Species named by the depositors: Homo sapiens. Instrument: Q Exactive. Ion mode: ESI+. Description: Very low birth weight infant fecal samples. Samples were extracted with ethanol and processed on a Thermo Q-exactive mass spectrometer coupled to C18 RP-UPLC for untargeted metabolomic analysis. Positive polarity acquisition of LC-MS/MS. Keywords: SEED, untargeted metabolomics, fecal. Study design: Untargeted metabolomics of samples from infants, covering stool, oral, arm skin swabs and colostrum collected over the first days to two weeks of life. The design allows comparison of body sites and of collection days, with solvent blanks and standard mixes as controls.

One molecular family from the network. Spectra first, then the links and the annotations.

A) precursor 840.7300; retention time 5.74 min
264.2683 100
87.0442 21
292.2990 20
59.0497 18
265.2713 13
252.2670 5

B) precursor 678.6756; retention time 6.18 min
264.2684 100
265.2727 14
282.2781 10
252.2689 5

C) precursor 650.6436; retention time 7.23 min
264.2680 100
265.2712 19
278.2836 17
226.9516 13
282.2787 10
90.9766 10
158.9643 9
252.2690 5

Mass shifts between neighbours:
A - B: 162.0544 (+C6H10O5)
B - C: 28.0320 (+C2H4)

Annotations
B: Cer 18:1;O2/26:0, C44H87NO3, [M+H]+; ceramide by its class-specific fragments. Double-bond positions are not determined.
A: HexCer 18:1;O2/26:0, C50H97NO8, [M+H]+; hexosylceramide by its class-specific fragments.
C: ceramide; Cer 18:1;O2/24:0; C42H83NO3; [M+H]+.
